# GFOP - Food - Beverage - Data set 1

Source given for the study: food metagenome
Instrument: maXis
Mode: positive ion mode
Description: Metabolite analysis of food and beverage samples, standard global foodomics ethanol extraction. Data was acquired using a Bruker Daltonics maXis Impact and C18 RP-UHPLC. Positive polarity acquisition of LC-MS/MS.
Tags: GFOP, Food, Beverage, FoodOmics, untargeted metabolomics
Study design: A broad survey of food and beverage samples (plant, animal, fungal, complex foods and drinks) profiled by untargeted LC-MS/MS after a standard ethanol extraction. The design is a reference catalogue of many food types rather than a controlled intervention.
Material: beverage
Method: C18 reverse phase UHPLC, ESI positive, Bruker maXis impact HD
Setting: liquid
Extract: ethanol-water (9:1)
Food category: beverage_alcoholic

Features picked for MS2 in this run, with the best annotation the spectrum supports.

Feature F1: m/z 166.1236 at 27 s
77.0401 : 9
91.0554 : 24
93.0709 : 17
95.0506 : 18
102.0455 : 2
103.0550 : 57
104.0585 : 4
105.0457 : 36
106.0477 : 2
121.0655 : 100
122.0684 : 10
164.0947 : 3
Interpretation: Ion formula C10H16NO+; adduct and structure open. Estimated probability 1.00.
Peak assignments: 91.0554 C7H7+ loss of C3H9NO | 93.0709 C7H9+ loss of C3H7NO | 95.0506 C6H7O+ loss of C4H9N | 103.0550 C8H7+ loss of C2H9NO | 121.0655 C8H9O+ loss of C2H7N

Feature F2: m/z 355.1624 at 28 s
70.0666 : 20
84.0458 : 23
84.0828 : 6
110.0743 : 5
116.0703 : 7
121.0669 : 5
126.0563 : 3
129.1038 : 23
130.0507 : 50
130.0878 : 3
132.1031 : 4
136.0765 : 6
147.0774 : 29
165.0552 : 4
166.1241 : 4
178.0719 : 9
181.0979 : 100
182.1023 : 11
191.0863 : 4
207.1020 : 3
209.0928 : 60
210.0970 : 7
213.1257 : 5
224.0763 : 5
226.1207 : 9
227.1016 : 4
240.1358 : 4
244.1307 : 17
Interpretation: C15H23N4O6+; most likely C15H22N4O6 as [M+H]+. No structure assigned. Estimated probability 0.92.
Structure candidates, most likely first: NC(=O)CCC(NC(=O)C1CCCN1C(=O)C1CCC(=O)N1)C(=O)O as [M+H]+ (in silico), p=0.19 | Glu-Pro-Gln, NC(=O)CCC(NC(=O)C1CCCN1C(=O)C(N)CCC(=O)O)C(=O)O as [M+H-H2O]+, p=0.09 | other, p=0.72
Peak assignments: 84.0458 C4H6NO+ | 129.1038 C6H13N2O+ | 130.0507 C5H8NO3+ | 136.0765 C8H10NO+ | 147.0774 C5H11N2O3+ | 178.0719 C6H12NO5+ | 181.0979 C9H13N2O2+ | 209.0928 C10H13N2O3+ | 213.1257 C10H17N2O3+ | 226.1207 C10H16N3O3+ | 240.1358 C11H18N3O3+ | 244.1307 C10H18N3O4+

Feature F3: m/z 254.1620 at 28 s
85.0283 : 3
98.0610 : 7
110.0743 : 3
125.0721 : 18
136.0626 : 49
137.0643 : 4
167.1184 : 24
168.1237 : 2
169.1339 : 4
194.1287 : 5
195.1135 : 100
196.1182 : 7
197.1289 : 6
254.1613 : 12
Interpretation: Ion formula C11H20N5O2+; adduct and structure open. Likely class: Carboxylic acids and derivatives. Estimated probability 1.00.
Peak assignments: 98.0610 C5H8NO+ | 125.0721 C6H9N2O+ | 136.0626 C5H6N5+ | 167.1184 C9H15N2O+ loss of C2H5N3O | 195.1135 C10H15N2O2+ loss of CH5N3 | 197.1289 C10H17N2O2+ loss of CH3N3 | 254.1613 precursor

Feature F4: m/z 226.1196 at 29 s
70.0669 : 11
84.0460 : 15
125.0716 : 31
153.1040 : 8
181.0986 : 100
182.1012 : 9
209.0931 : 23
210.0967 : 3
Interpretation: C10H16N3O3+; most likely C10H15N3O3 as [M+H]+. No structure assigned. Estimated probability 0.81.
Structure candidates, most likely first: NC(=O)CCC1NC(=O)C2CCCN2C1=O as [M+H]+ (in silico), p=0.17 | NC(=O)C1CCC(=O)N2CCCC2C(=O)N1 as [M+H]+, p=0.06 | 1,7-diazatricyclo[7.3.0.03,7]dodecane-2,6,8-trione, O=C1C2CCC(=O)N2C(=O)C2CCCN12 as [M+NH4]+, p=0.03 | other, p=0.74
Peak assignments: 125.0716 C6H9N2O+ | 153.1040 C8H13N2O+ loss of C2H3NO2 | 181.0986 C9H13N2O2+ loss of CH3NO | 209.0931 C10H13N2O3+ loss of NH3

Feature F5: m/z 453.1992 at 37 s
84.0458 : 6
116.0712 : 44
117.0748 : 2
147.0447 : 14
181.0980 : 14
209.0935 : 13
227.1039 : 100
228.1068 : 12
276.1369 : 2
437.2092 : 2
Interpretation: Ion formula C20H29N4O8+; adduct and structure open. Estimated probability 0.93.
Peak assignments: 84.0458 C4H6NO+ | 116.0712 C5H10NO2+ | 147.0447 C9H7O2+ | 181.0980 C9H13N2O2+ | 209.0935 C10H13N2O3+ | 227.1039 C10H15N2O4+

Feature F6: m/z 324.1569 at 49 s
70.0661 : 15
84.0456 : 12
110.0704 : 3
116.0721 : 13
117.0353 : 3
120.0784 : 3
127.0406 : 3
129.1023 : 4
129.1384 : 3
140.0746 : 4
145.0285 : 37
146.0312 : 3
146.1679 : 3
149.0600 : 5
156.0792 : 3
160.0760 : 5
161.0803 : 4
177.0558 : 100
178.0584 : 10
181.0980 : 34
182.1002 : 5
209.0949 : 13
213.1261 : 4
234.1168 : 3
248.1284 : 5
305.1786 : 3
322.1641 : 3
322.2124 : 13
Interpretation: C15H22N3O5+; most likely C15H21N3O5 as [M+H]+. No structure assigned. Estimated probability 0.91.
Structure candidates for C15H21N3O5 [M+H]+, most likely first: O=C1CCC(C(=O)N2CCCC2C(=O)N2CCCC2C(=O)O)N1 (in silico), p=0.22 | other, p=0.78
Peak assignments: 70.0661 C4H8N+ | 84.0456 C4H6NO+ | 116.0721 C5H10NO2+ | 145.0285 C9H5O2+ | 149.0600 C9H9O2+ | 160.0760 C10H10NO+ | 177.0558 C10H9O3+ | 181.0980 C9H13N2O2+ | 209.0949 C13H11N3+• | 248.1284 C14H18NO3+ loss of CH4N2O2

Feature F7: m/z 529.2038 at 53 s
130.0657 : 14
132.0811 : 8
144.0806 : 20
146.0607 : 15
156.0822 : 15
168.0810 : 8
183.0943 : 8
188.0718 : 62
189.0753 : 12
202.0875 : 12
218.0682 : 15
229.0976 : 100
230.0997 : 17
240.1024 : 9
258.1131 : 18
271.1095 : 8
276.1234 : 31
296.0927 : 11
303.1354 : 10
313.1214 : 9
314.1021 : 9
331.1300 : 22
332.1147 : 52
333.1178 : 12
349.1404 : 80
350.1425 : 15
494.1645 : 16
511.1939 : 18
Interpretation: C23H33N2O12+; most likely C23H32N2O12 as [M+H]+. No structure assigned. Estimated probability 1.00.
Peak assignments: 130.0657 C9H8N+ | 132.0811 C9H10N+ | 146.0607 C9H8NO+ | 156.0822 C11H10N+ | 168.0810 C12H10N+ | 188.0718 C11H10NO2+ | 202.0875 C12H12NO2+ | 218.0682 C8H12NO6+ | 229.0976 C13H13N2O2+ | 240.1024 C15H14NO2+ | 258.1131 C15H16NO3+ | 271.1095 C15H15N2O3+ | 276.1234 C15H18NO4+ | 296.0927 C14H16O7+• | 303.1354 C16H19N2O4+ | 331.1300 C17H19N2O5+ | 332.1147 C17H18NO6+ | 349.1404 C17H21N2O6+ | 511.1939 C23H31N2O11+ loss of H2O

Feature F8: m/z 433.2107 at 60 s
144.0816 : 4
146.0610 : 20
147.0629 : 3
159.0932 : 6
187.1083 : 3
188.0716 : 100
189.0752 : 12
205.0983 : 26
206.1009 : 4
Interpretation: C21H29N4O6+; most likely C21H28N4O6 as [M+H]+. No structure assigned. Estimated probability 0.98.
Peak assignments: 144.0816 C10H10N+ | 146.0610 C9H8NO+ | 159.0932 C10H11N2+ | 188.0716 C11H10NO2+ | 205.0983 C11H13N2O2+

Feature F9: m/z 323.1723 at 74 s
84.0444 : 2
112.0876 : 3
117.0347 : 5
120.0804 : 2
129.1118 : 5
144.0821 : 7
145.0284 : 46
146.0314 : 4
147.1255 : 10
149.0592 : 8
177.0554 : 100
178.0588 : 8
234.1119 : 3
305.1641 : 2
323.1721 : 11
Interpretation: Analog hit: Feruloyl agmatine | COc1cc(C=CC(=O)NCCCCN=C(N)N)ccc1O | [M+H]+ | delta +15.9949 | +O. So [M+H]+ of C15H22N4O4. The formula is firmer than the structure.
Peak assignments: 117.0347 C8H5O+ | 147.1255 C5H15N4O+ | 177.0554 C10H9O3+ | 323.1721 precursor

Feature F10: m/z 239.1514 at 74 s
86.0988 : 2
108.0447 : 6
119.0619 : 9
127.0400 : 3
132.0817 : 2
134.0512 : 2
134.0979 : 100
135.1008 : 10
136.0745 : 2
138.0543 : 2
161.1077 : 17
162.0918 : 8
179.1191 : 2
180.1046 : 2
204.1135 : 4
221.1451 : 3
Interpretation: Ion formula C11H19N4O2+; adduct and structure open. Estimated probability 0.93.
Peak assignments: 108.0447 C6H6NO+ | 119.0619 C7H7N2+ | 134.0979 C9H12N+ | 161.1077 C10H13N2+ loss of CH6N2O2 | 162.0918 C10H12NO+ loss of CH7N3O

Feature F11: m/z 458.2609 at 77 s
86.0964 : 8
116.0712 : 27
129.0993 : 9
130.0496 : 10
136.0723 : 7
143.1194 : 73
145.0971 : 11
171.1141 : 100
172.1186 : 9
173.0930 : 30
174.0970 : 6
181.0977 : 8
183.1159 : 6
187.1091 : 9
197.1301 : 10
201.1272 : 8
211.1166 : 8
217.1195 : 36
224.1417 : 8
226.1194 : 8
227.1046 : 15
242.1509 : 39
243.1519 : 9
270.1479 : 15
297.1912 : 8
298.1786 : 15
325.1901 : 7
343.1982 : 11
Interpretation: C20H36N5O7+; most likely C20H35N5O7 as [M+H]+. No structure assigned. Estimated probability 0.96.
Peak assignments: 86.0964 C5H12N+ | 116.0712 C5H10NO2+ | 136.0723 C3H10N3O3+ | 143.1194 C7H15N2O+ | 171.1141 C8H15N2O2+ | 173.0930 C7H13N2O3+ | 181.0977 C9H13N2O2+ | 187.1091 C8H15N2O3+ | 197.1301 C10H17N2O2+ | 217.1195 C9H17N2O4+ | 224.1417 C11H18N3O2+ | 226.1194 C10H16N3O3+ | 227.1046 C10H15N2O4+ | 242.1509 C11H20N3O3+ | 298.1786 C14H24N3O4+ | 325.1901 C15H25N4O4+ | 343.1982 C15H27N4O5+

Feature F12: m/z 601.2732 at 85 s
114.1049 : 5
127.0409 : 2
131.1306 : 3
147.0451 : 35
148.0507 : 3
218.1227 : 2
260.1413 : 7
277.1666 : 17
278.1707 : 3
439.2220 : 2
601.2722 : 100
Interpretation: C26H41N4O12+; most likely C26H40N4O12 as [M+H]+. No structure assigned. Estimated probability 0.94.
Structure candidates for C26H40N4O12 [M+H]+, most likely first: N=C(N)NCCCCNC(=O)C=Cc1ccc(OC2OC(CO)C(O)C(O)C2OC2OC(CO)C(O)C(O)C2O)cc1 (in silico), p=0.16 | N=C(N)NCCCCNC(=O)C=Cc1ccc(OC2OC(CO)C(OC3OC(CO)C(O)C(O)C3O)C(O)C2O)cc1 (in silico), p=0.05 | N=C(N)NCCCCNC(=O)C=Cc1ccc(OC2OC(COC3OC(CO)C(O)C(O)C3O)C(O)C(O)C2O)cc1 (in silico), p=0.03 | other, p=0.76
Peak assignments: 131.1306 C5H15N4+ | 147.0451 C9H7O2+ | 260.1413 C14H18N3O2+ | 439.2220 C20H31N4O7+ | 601.2722 precursor

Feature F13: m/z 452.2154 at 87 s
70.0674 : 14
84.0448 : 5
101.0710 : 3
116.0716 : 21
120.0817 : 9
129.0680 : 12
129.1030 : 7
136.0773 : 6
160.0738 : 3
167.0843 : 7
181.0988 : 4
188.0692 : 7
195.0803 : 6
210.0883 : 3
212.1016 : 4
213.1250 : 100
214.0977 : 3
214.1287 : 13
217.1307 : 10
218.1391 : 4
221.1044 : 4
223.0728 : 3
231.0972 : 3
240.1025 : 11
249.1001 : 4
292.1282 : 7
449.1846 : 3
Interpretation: C20H30N5O7+; most likely C20H29N5O7 as [M+H]+. No structure assigned. Estimated probability 0.96.
Structure candidates for C20H29N5O7 [M+H]+, most likely first: NC(=O)CCC(NC(=O)C1CCC(=O)N1)C(=O)N1CCCC1C(=O)N1CCCC1C(=O)O (in silico), p=0.21 | other, p=0.79
Peak assignments: 84.0448 C4H6NO+ | 116.0716 C5H10NO2+ | 120.0817 C8H10N+ | 129.1030 C6H13N2O+ | 136.0773 C8H10NO+ | 213.1250 C10H17N2O3+ | 217.1307 C8H17N4O3+ | 240.1025 C15H14NO2+ | 249.1001 C11H13N4O3+

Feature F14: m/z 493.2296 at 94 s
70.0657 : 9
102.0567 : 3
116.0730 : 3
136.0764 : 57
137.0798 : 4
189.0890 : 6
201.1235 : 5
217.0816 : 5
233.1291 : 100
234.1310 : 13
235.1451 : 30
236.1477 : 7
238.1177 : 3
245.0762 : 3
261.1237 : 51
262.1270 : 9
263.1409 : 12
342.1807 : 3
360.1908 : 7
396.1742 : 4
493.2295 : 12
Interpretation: C23H33N4O8+; most likely C23H32N4O8 as [M+H]+. No structure assigned. Estimated probability 0.97.
Structure candidates for C23H32N4O8 [M+H]+, most likely first: CC(C)C(NC(=O)C(Cc1ccc(O)cc1)NC(=O)C1CCCN1)C(=O)NC(CC(=O)O)C(=O)O (in silico), p=0.15 | other, p=0.85
Peak assignments: 70.0657 C4H8N+ | 136.0764 C8H10NO+ | 189.0890 C7H13N2O4+ | 201.1235 C9H17N2O3+ | 233.1291 C13H17N2O2+ | 235.1451 C13H19N2O2+ | 261.1237 C14H17N2O3+ | 263.1409 C14H19N2O3+ | 493.2295 precursor

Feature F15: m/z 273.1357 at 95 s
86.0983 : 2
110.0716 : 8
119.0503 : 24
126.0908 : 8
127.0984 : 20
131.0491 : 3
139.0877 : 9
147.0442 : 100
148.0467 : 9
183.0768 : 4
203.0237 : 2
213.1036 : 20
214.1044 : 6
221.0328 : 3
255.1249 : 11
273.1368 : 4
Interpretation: Level 3: related to the [M+H]+ ion of Coumaroyl agmatine, NC(N)=NCCCCNC(=O)C=Cc1ccc(O)cc1, with -H4 (-4.0313 Da). Ion C14H17N4O2+, neutral C14H16N4O2. The scaffold is a hypothesis.
Peak assignments: 110.0716 C5H8N3+ | 119.0503 C8H7O+ | 127.0984 C5H11N4+ | 147.0442 C9H7O2+ | 213.1036 C13H13N2O+ loss of CH4N2O | 273.1368 precursor

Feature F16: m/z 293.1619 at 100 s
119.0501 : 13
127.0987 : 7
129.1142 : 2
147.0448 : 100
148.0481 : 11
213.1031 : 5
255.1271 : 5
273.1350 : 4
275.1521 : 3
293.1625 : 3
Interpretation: C14H21N4O3+; most likely C14H20N4O3 as [M+H]+. No structure assigned. Likely class: Cinnamic acids and derivatives. Estimated probability 0.95.
Structure candidates for C14H20N4O3 [M+H]+, most likely first: N=C(N)NCC(O)CCNC(=O)C=Cc1ccc(O)cc1, p=0.27 | NC(N)=NCCC(O)CNC(=O)C=Cc1ccc(O)cc1, p=0.04 | other, p=0.69
Peak assignments: 119.0501 C8H7O+ | 127.0987 C5H11N4+ | 147.0448 C9H7O2+ | 213.1031 C13H13N2O+ loss of CH8N2O2 | 293.1625 precursor

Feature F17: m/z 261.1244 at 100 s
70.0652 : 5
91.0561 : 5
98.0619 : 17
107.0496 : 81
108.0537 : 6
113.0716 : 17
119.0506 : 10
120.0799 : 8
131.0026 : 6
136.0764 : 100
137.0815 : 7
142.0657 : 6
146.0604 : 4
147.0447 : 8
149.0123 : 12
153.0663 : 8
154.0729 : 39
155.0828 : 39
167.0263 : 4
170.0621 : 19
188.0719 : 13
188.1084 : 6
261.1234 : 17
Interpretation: [M+H]+ of C14H16N2O3: cyclo(tyrosyl-prolyl), O=C1NC(Cc2ccc(O)cc2)C(=O)N2CCCC12, or an isomer much like it. Likely class: Carboxylic acids and derivatives. Estimated probability 0.98.
Structure candidates for C14H16N2O3 [M+H]+, most likely first: cyclo(tyrosyl-prolyl), O=C1NC(Cc2ccc(O)cc2)C(=O)N2CCCC12, p=0.98 | other, p=0.02
Peak assignments: 70.0652 C4H8N+ | 107.0496 C7H7O+ | 113.0716 C5H9N2O+ | 119.0506 C8H7O+ | 136.0764 C8H10NO+ | 142.0657 C10H8N+ | 147.0447 C9H7O2+ | 153.0663 C7H9N2O2+ | 155.0828 C7H11N2O2+ | 170.0621 C11H8NO+ loss of C3H9NO2 | 188.0719 C11H10NO2+ loss of C3H7NO | 188.1084 C12H14NO+ loss of C2H3NO2 | 261.1234 precursor

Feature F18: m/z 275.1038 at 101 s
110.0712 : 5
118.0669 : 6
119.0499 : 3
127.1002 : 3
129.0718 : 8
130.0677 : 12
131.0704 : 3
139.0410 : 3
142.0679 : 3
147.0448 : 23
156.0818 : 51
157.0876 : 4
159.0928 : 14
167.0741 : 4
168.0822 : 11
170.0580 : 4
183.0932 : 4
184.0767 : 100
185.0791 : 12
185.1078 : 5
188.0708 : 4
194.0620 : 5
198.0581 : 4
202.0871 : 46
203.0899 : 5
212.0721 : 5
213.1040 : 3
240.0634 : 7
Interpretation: Formula only (level 4): C14H14N2O4, [M+H]+.
Peak assignments: 118.0669 C8H8N+ | 147.0448 C9H7O2+ | 156.0818 C11H10N+ | 159.0928 C10H11N2+ | 168.0822 C12H10N+ | 184.0767 C12H10NO+ loss of C2H5NO3 | 185.1078 C12H13N2+ loss of C2H2O4 | 188.0708 C11H10NO2+ loss of C3H5NO2 | 194.0620 C13H8NO+ loss of CH7NO3 | 202.0871 C12H12NO2+ loss of C2H3NO2 | 212.0721 C13H10NO2+ loss of CH5NO2

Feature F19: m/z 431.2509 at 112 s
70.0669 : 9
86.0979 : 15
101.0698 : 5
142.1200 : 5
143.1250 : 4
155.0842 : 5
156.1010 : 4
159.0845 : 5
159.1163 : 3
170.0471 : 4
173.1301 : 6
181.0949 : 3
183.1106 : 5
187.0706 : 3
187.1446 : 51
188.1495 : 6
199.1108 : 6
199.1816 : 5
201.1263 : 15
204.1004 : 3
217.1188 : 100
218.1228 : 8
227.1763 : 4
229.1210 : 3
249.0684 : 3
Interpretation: C19H35N4O7+; most likely C19H34N4O7 as [M+H]+. No structure assigned. Estimated probability 0.92.
Structure candidates for C19H34N4O7 [M+H]+, most likely first: CCC(C)C(N)C(=O)NC(C(=O)N1CCCC1C(=O)NC(C(=O)O)C(C)O)C(C)O (in silico), p=0.20 | other, p=0.80
Peak assignments: 86.0979 C5H12N+ | 173.1301 C8H17N2O2+ | 183.1106 C4H15N4O4+ | 187.1446 C9H19N2O2+ | 199.1816 C11H23N2O+ | 201.1263 C12H15N3+• | 217.1188 C9H17N2O4+

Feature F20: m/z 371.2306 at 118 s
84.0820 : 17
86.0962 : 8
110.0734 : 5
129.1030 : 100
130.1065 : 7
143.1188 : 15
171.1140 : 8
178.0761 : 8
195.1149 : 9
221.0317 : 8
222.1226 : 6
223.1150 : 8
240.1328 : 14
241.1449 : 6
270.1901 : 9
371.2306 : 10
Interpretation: Ion formula C17H31N4O5+; adduct and structure open. Estimated probability 1.00.
Structure candidates, most likely first: Glu-Lys-Leu, CC(C)CC(NC(=O)C(CCCCN)NC(=O)C(N)CCC(=O)O)C(=O)O as [M+H-H2O]+, p=0.06 | CC(C)CC(NC(=O)C(CCCCN)NC(=O)C1CCC(=O)N1)C(=O)O as [M+H]+ (in silico), p=0.04 | Glu-Lys-Ile, CCC(C)C(NC(=O)C(CCCCN)NC(=O)C(N)CCC(=O)O)C(=O)O as [M+H-H2O]+, p=0.04 | other, p=0.86
Peak assignments: 84.0820 C5H10N+ | 86.0962 C5H12N+ | 129.1030 C6H13N2O+ | 143.1188 C7H15N2O+ | 171.1140 C8H15N2O2+ | 195.1149 C10H15N2O2+ | 241.1449 C13H21O4+ | 371.2306 precursor
